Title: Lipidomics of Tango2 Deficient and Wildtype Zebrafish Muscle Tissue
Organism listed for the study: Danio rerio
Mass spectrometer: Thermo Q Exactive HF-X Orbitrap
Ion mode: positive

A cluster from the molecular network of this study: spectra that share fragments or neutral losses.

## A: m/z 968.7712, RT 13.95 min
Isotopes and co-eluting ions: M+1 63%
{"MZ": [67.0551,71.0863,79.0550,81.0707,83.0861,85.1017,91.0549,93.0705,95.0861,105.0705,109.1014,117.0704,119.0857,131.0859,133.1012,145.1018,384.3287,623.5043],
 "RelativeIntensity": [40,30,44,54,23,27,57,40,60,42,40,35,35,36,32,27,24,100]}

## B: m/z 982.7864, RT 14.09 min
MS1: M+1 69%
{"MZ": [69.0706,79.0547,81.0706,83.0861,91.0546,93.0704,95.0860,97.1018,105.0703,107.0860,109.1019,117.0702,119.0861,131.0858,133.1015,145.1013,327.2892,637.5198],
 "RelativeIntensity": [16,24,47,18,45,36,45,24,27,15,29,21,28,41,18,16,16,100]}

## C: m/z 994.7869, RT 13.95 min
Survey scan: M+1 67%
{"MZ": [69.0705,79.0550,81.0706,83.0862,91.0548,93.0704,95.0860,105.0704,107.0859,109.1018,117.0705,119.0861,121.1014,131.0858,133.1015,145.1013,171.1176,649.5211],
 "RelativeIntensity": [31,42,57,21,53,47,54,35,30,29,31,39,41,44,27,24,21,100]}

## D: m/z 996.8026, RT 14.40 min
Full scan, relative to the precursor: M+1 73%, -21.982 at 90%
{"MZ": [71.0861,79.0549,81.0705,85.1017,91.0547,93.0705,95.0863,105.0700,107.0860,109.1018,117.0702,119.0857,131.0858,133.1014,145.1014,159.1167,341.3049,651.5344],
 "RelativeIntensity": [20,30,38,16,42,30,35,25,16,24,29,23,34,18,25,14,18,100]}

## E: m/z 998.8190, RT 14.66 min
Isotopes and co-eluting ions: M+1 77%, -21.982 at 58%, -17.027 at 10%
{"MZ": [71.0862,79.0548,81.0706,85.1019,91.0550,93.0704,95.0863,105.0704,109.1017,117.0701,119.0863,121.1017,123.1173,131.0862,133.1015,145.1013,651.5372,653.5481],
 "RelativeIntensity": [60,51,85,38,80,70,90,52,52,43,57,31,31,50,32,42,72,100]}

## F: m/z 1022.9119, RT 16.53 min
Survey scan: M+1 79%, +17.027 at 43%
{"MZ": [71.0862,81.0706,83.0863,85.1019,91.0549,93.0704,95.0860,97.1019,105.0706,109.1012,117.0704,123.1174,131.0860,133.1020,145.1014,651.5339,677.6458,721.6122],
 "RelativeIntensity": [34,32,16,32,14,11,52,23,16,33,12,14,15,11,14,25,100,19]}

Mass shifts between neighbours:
B to D: +14.0161, +CH2
C to D: +2.0157, +H2
A to D: +28.0313, +C2H4
D to E: +2.0165, +H2
D to F: +26.1093, +CH14

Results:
D: Tentative: TG 62:12 (C65H102O6, [M+NH4]+). Compound class: triacylglycerol.
B: Main product ions: 637.5198 C42H69O4+, 95.0860 C7H11+, 81.0706 C6H9+. Likely formula C64H100O6 ([M+NH4]+, ion C64H104NO6+). Class: Glycerolipids.
C: Ion formula probably C65H104NO6+.
A: Composition C63H102NO6+; not identified further. Class: Glycerolipids.
E: Fragments: 651.5372 C43H71O4+, 95.0863 C7H11+, 91.0550 C7H7+, 81.0706 C6H9+. Lipid: TG 62:11 (C65H104O6, [M+NH4]+).
F: Likely formula C66H116O6 ([M+NH4]+, ion C66H120NO6+). Class: Glycerolipids.
